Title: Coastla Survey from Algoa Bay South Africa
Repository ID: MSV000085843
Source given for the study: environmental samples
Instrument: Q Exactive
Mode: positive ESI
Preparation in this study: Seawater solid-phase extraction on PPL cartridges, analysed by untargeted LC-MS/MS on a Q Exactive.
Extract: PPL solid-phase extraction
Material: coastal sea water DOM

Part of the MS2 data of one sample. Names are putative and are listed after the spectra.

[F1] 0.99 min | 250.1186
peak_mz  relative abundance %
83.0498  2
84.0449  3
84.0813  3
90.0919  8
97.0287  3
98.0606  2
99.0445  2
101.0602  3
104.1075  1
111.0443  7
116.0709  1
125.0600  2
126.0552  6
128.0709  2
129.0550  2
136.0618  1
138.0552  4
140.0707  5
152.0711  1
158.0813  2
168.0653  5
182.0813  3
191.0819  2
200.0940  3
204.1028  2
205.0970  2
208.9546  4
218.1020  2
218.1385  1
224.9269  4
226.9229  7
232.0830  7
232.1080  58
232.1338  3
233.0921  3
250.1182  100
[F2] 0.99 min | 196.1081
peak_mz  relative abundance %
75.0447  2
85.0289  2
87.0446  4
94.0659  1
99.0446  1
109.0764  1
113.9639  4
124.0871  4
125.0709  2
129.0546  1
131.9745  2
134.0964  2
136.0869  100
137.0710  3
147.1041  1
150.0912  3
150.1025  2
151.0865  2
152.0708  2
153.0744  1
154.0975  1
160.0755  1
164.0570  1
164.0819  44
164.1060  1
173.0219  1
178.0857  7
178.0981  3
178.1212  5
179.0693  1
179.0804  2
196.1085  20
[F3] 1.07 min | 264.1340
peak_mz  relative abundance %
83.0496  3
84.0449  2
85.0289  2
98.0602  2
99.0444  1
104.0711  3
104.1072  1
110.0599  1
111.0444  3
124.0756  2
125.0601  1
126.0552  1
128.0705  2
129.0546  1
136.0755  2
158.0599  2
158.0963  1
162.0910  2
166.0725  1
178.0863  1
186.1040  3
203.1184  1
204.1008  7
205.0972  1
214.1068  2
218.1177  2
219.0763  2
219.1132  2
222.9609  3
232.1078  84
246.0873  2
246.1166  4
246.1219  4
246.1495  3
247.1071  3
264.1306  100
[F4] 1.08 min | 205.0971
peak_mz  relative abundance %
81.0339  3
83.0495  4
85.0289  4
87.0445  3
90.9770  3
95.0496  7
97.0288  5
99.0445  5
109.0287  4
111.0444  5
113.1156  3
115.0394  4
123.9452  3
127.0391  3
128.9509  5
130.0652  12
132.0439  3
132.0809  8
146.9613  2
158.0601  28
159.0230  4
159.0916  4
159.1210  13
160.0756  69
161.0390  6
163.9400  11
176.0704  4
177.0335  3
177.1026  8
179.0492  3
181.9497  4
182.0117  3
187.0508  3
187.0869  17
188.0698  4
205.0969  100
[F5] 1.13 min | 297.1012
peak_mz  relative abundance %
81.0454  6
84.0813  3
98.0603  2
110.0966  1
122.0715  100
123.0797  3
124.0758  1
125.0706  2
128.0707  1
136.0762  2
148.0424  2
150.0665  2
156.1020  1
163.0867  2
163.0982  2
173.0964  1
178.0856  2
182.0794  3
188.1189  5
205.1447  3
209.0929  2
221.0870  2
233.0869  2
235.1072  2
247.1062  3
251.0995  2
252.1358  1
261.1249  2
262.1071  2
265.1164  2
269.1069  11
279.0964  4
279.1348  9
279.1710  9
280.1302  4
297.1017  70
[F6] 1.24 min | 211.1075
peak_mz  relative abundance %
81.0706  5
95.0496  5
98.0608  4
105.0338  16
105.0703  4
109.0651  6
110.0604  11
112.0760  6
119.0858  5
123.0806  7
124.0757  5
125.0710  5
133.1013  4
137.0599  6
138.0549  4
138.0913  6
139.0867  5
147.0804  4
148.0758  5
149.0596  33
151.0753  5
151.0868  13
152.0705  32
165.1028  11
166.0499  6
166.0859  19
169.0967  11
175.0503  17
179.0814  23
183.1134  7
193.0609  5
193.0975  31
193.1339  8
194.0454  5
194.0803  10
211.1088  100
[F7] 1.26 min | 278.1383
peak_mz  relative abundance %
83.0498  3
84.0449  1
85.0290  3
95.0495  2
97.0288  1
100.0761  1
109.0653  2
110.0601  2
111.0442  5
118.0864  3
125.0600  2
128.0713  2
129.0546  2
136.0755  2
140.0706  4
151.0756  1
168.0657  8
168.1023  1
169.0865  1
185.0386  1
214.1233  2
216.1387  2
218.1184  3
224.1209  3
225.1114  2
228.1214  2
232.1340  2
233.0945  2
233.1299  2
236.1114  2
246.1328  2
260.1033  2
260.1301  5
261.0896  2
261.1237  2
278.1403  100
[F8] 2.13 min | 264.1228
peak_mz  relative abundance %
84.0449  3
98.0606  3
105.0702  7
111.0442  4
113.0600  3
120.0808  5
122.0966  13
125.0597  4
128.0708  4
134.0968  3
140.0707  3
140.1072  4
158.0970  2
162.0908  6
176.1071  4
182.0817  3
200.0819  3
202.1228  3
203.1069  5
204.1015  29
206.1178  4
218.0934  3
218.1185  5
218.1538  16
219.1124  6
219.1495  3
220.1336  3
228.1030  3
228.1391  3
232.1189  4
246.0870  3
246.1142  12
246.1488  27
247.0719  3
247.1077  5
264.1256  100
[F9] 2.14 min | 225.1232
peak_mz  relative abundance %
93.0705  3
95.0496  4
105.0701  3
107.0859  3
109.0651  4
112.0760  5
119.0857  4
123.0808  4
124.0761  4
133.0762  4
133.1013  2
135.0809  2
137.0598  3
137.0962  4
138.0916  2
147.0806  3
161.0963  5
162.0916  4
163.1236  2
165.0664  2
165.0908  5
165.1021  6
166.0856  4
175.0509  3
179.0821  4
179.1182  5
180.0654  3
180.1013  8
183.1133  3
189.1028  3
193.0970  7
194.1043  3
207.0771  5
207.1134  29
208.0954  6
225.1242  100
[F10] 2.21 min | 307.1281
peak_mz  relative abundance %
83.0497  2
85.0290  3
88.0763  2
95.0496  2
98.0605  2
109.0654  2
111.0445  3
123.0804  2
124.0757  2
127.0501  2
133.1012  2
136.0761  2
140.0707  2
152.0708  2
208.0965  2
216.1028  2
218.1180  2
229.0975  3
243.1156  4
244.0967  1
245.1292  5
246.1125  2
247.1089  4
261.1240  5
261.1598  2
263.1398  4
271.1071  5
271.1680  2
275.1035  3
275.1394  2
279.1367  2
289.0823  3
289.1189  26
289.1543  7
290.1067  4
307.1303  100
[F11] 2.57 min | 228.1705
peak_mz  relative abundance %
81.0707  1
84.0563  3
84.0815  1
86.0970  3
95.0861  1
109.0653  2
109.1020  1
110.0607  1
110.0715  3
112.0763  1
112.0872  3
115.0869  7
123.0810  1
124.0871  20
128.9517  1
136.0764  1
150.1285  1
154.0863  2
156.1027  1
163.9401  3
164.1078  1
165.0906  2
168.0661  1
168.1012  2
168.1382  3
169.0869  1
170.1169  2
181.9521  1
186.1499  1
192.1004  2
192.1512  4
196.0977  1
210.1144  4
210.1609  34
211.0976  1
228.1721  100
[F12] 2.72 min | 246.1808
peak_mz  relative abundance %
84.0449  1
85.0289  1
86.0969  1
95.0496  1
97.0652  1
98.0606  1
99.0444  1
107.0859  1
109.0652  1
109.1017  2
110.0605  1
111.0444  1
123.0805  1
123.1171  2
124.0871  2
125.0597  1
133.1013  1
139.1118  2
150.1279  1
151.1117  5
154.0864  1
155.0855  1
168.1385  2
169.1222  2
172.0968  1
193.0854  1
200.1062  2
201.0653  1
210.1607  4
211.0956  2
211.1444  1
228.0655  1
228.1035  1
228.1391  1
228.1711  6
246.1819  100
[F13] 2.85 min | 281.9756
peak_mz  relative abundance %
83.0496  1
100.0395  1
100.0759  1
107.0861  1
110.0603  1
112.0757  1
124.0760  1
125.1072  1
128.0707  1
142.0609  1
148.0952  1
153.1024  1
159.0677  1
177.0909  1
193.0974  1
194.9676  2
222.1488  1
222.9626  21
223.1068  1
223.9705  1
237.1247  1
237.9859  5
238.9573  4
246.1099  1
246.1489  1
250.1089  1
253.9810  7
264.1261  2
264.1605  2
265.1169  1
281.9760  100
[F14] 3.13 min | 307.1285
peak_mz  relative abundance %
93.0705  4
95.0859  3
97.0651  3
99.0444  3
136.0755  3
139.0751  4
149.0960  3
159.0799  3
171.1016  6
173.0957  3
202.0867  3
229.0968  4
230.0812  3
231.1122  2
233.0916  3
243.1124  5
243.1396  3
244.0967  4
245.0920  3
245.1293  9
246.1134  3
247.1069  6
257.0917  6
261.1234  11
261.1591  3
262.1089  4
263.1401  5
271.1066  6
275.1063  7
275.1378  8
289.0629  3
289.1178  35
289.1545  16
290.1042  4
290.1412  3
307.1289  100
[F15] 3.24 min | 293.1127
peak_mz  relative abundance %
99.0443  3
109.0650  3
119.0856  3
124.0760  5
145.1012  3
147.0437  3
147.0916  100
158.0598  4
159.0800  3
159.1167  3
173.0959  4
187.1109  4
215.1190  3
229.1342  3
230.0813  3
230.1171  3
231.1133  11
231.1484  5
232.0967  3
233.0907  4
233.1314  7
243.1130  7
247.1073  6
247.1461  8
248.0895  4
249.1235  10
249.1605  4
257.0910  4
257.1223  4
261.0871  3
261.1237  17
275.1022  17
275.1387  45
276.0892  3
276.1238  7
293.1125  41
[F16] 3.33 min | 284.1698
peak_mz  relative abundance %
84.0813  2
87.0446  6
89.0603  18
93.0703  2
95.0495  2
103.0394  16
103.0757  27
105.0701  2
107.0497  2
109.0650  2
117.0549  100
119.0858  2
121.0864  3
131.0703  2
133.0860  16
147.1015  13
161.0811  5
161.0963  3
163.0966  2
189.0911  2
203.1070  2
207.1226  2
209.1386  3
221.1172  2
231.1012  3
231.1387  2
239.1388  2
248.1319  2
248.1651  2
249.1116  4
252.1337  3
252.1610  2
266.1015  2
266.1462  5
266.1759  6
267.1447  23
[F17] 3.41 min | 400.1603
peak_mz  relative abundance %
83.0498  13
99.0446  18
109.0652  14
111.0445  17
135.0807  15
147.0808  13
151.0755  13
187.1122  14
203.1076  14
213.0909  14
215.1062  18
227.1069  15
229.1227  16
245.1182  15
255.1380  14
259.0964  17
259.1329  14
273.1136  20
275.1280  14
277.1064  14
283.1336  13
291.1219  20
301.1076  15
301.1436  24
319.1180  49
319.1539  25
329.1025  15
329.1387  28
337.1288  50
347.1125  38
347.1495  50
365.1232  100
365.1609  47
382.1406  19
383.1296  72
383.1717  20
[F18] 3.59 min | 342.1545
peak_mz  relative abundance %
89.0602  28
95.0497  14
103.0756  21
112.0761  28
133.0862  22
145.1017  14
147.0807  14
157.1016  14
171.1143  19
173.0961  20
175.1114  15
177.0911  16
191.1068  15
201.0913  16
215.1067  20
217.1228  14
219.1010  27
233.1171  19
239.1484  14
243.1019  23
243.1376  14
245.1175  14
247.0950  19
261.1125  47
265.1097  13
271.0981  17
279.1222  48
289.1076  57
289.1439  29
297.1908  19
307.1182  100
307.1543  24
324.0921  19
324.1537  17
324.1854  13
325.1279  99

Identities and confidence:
F1 (250.1186): Best ion formula, uncertain: C12H16N3O3+. Confidence 0.77.
Assigned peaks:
84.0449 C4H6NO+
84.0813 C5H10N+
90.0919 C4H12NO+
97.0287 C5H5O2+
101.0602 C5H9O2+
111.0443 C6H7O2+
126.0552 C6H8NO2+
129.0550 C6H9O3+
138.0552 C7H8NO2+
140.0707 C7H10NO2+
168.0653 C8H10NO3+
182.0813 C9H12NO3+
205.0970 C11H13N2O2+
232.1080 C12H14N3O2+
233.0921 C12H13N2O3+
250.1182 C12H16N3O3+ (precursor)
F2 (196.1081): Ion C9H14N3O2+, likely [M+H]+ of C9H13N3O2; structure open. Confidence 0.77.
Possible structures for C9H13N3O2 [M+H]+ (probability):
10% N-(4,6-dimethylpyrimidin-2-yl)-2-methoxyacetamide, COCC(=O)Nc1nc(C)cc(C)n1
90% other
Assigned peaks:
136.0869 C7H10N3+
164.0819 C8H10N3O+
196.1085 C9H14N3O2+ (precursor)
F3 (264.1340): Unassigned.
F4 (205.0971): Ion formula C11H13N2O2+; adduct and structure open. Another ion of the same compound would help confirm this. Confidence 0.95.
Assigned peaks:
81.0339 C5H5O+
83.0495 C5H7O+
85.0289 C4H5O2+
95.0496 C6H7O+
97.0288 C5H5O2+
99.0445 C5H7O2+
109.0287 C6H5O2+
111.0444 C6H7O2+
130.0652 C9H8N+
132.0439 C8H6NO+
132.0809 C9H10N+
158.0601 C10H8NO+
159.0916 C10H11N2+
160.0756 C10H10NO+
176.0704 C10H10NO2+
177.1026 C10H13N2O+
187.0869 C11H11N2O+
188.0698 C11H10NO2+
205.0969 C11H13N2O2+ (precursor)
F5 (297.1012): Ion formula C12H17N4O3S+; adduct and structure open. Class: Diazines.
Assigned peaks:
81.0454 C4H5N2+
122.0715 C6H8N3+
188.1189 C11H14N3+
269.1069 C11H17N4O2S+
297.1017 C12H17N4O3S+ (precursor)
F6 (211.1075): Ion formula C10H15N2O3+; adduct and structure open.
Assigned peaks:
81.0706 C6H9+
95.0496 C6H7O+
98.0608 C5H8NO+
105.0338 C7H5O+
105.0703 C8H9+
109.0651 C7H9O+
110.0604 C6H8NO+
112.0760 C6H10NO+
119.0858 C9H11+
124.0757 C7H10NO+
125.0710 C6H9N2O+
137.0599 C8H9O2+
138.0549 C7H8NO2+
138.0913 C8H12NO+
139.0867 C7H11N2O+
148.0758 C9H10NO+
149.0596 C9H9O2+
151.0753 C9H11O2+
151.0868 C8H11N2O+
152.0705 C8H10NO2+
165.1028 C9H13N2O+
166.0499 C8H8NO3+
166.0859 C9H12NO2+
169.0967 C8H13N2O2+
179.0814 C9H11N2O2+
183.1134 C9H15N2O2+
193.0975 C10H13N2O2+
194.0803 C10H12NO3+
211.1088 C10H15N2O3+ (precursor)
F7 (278.1383): Ion formula C15H20NO4+; adduct and structure open. Confidence 0.98.
Assigned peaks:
83.0498 C5H7O+
84.0449 C4H6NO+
85.0290 C4H5O2+
95.0495 C6H7O+
97.0288 C5H5O2+
100.0761 C5H10NO+
109.0653 C7H9O+
110.0601 C6H8NO+
111.0442 C6H7O2+
118.0864 C5H12NO2+
125.0600 C7H9O2+
128.0713 C6H10NO2+
129.0546 C6H9O3+
136.0755 C8H10NO+
140.0706 C7H10NO2+
151.0756 C9H11O2+
168.0657 C8H10NO3+
168.1023 C9H14NO2+
169.0865 C9H13O3+
214.1233 C14H16NO+
216.1387 C14H18NO+
218.1184 C13H16NO2+
225.1114 C12H17O4+
232.1340 C14H18NO2+
278.1403 C15H20NO4+ (precursor)
F8 (264.1228): Ion formula C14H18NO4+; adduct and structure open.
Assigned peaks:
84.0449 C4H6NO+
98.0606 C5H8NO+
105.0702 C8H9+
111.0442 C6H7O2+
113.0600 C6H9O2+
120.0808 C8H10N+
122.0966 C8H12N+
125.0597 C7H9O2+
128.0708 C6H10NO2+
134.0968 C9H12N+
140.0707 C7H10NO2+
140.1072 C8H14NO+
158.0970 C11H12N+
162.0908 C10H12NO+
176.1071 C11H14NO+
182.0817 C9H12NO3+
202.1228 C13H16NO+
203.1069 C13H15O2+
204.1015 C12H14NO2+
206.1178 C12H16NO2+
218.1185 C13H16NO2+
220.1336 C13H18NO2+
228.1030 C14H14NO2+
264.1256 C14H18NO4+ (precursor)
F9 (225.1232): Ion C11H17N2O3+, likely [M+H]+ of C11H16N2O3; structure open.
Assigned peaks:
93.0705 C7H9+
95.0496 C6H7O+
105.0701 C8H9+
107.0859 C8H11+
109.0651 C7H9O+
112.0760 C6H10NO+
119.0857 C9H11+
124.0761 C7H10NO+
133.0762 C8H9N2+
137.0598 C8H9O2+
137.0962 C9H13O+
138.0916 C8H12NO+
147.0806 C10H11O+
162.0916 C10H12NO+
163.1236 C10H15N2+
165.0664 C8H9N2O2+
165.0908 C10H13O2+
165.1021 C9H13N2O+
166.0856 C9H12NO2+
179.0821 C9H11N2O2+
179.1182 C10H15N2O+
180.0654 C9H10NO3+
180.1013 C10H14NO2+
183.1133 C9H15N2O2+
189.1028 C11H13N2O+
193.0970 C10H13N2O2+
194.1043 C10H14N2O2+•
207.1134 C11H15N2O2+
225.1242 C11H17N2O3+ (precursor)
F10 (307.1281): Ion formula C15H19N2O5+; adduct and structure open.
Assigned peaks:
83.0497 C5H7O+
85.0290 C4H5O2+
88.0763 C4H10NO+
95.0496 C6H7O+
98.0605 C5H8NO+
109.0654 C7H9O+
111.0445 C6H7O2+
124.0757 C7H10NO+
127.0501 C5H7N2O2+
136.0761 C8H10NO+
140.0707 C7H10NO2+
152.0708 C8H10NO2+
208.0965 C11H14NO3+
216.1028 C13H14NO2+
218.1180 C13H16NO2+
229.0975 C13H13N2O2+
244.0967 C14H14NO3+
245.1292 C14H17N2O2+
246.1125 C14H16NO3+
261.1240 C14H17N2O3+
263.1398 C14H19N2O3+
271.1071 C15H15N2O3+
275.1035 C14H15N2O4+
289.1189 C15H17N2O4+
307.1303 C15H19N2O5+ (precursor)
F11 (228.1705): Ion formula C11H22N3O2+; adduct and structure open. Confidence 0.91.
Assigned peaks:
84.0563 C3H6N3+
84.0815 C5H10N+
86.0970 C5H12N+
109.0653 C7H9O+
110.0715 C5H8N3+
112.0763 C6H10NO+
112.0872 C5H10N3+
115.0869 C5H11N2O+
124.0871 C6H10N3+
150.1285 C10H16N+
154.0863 C8H12NO2+
164.1078 C10H14NO+
168.1012 C9H14NO2+
168.1382 C10H18NO+
170.1169 C9H16NO2+
210.1609 C11H20N3O+
228.1721 C11H22N3O2+ (precursor)
F12 (246.1808): Best ion formula, uncertain: C11H24N3O3+. Another ion of the same compound would help confirm this. Confidence 0.86.
Assigned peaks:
84.0449 C4H6NO+
85.0289 C4H5O2+
86.0969 C5H12N+
95.0496 C6H7O+
97.0652 C6H9O+
98.0606 C5H8NO+
99.0444 C5H7O2+
107.0859 C8H11+
109.0652 C7H9O+
109.1017 C8H13+
110.0605 C6H8NO+
111.0444 C6H7O2+
123.1171 C9H15+
124.0871 C6H10N3+
125.0597 C7H9O2+
139.1118 C9H15O+
150.1279 C10H16N+
151.1117 C10H15O+
154.0864 C8H12NO2+
168.1385 C10H18NO+
169.1222 C10H17O2+
172.0968 C8H14NO3+
210.1607 C11H20N3O+
211.1444 C11H19N2O2+
228.1711 C11H22N3O2+
246.1819 C11H24N3O3+ (precursor)
F13 (281.9756): Ion C11H9BrNO3+, likely [M+H]+ of C11H8BrNO3; structure open. Confidence 0.98.
Assigned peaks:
194.9676 C8H6BrN+•
222.9626 C9H6BrNO+•
223.9705 C9H7BrNO+
237.9859 C10H9BrNO+
238.9573 C9H6BrNO2+•
253.9810 C10H9BrNO2+
281.9760 C11H9BrNO3+ (precursor)
F14 (307.1285): Ion formula C15H19N2O5+; adduct and structure open. Confidence 0.95.
Assigned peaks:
93.0705 C7H9+
95.0859 C7H11+
97.0651 C6H9O+
99.0444 C5H7O2+
136.0755 C8H10NO+
139.0751 C8H11O2+
149.0960 C10H13O+
159.0799 C11H11O+
171.1016 C9H15O3+
202.0867 C12H12NO2+
229.0968 C13H13N2O2+
230.0812 C13H12NO3+
231.1122 C13H15N2O2+
233.0916 C12H13N2O3+
243.1124 C14H15N2O2+
244.0967 C14H14NO3+
245.0920 C13H13N2O3+
245.1293 C14H17N2O2+
246.1134 C14H16NO3+
247.1069 C13H15N2O3+
257.0917 C14H13N2O3+
261.1234 C14H17N2O3+
289.1178 C15H17N2O4+
307.1289 C15H19N2O5+ (precursor)
F15 (293.1127): Ion C14H17N2O5+, likely [M+H]+ of C14H16N2O5; structure open. Confidence 0.96.
Assigned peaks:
124.0760 C7H10NO+
147.0916 C9H11N2+
158.0598 C10H8NO+
231.1133 C13H15N2O2+
247.1073 C13H15N2O3+
249.1235 C13H17N2O3+
275.1022 C14H15N2O4+
293.1125 C14H17N2O5+ (precursor)
F16 (284.1698): Ion C11H26NO7+, likely [M+NH4]+ of C11H22O7; structure open. Class: Carboxylic acids and derivatives.
Assigned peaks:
87.0446 C4H7O2+
89.0603 C4H9O2+
103.0394 C4H7O3+
103.0757 C5H11O2+
117.0549 C5H9O3+
147.1015 C7H15O3+
267.1447 C11H23O7+
F17 (400.1603): Ion C18H26NO9+, likely [M+NH4]+ of C18H22O9; structure open.
Assigned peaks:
83.0498 C5H7O+
99.0446 C5H7O2+
109.0652 C7H9O+
111.0445 C6H7O2+
147.0808 C10H11O+
151.0755 C9H11O2+
187.1122 C13H15O+
203.1076 C13H15O2+
213.0909 C14H13O2+
215.1062 C14H15O2+
227.1069 C15H15O2+
229.1227 C15H17O2+
245.1182 C15H17O3+
255.1380 C17H19O2+
259.0964 C15H15O4+
259.1329 C16H19O3+
275.1280 C16H19O4+
277.1064 C15H17O5+
291.1219 C16H19O5+
301.1076 C17H17O5+
319.1180 C17H19O6+
329.1025 C18H17O6+
337.1288 C17H21O7+
347.1125 C18H19O7+
365.1232 C18H21O8+
F18 (342.1545): Ion formula C16H24NO7+; adduct and structure open.
Assigned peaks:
89.0602 C4H9O2+
95.0497 C6H7O+
103.0756 C5H11O2+
147.0807 C10H11O+
157.1016 C12H13+
175.1114 C12H15O+
177.0911 C11H13O2+
191.1068 C12H15O2+
201.0913 C13H13O2+
215.1067 C14H15O2+
217.1228 C14H17O2+
219.1010 C13H15O3+
233.1171 C14H17O3+
243.1019 C15H15O3+
245.1175 C15H17O3+
261.1125 C15H17O4+
279.1222 C15H19O5+
289.1076 C16H17O5+
307.1182 C16H19O6+
325.1279 C16H21O7+
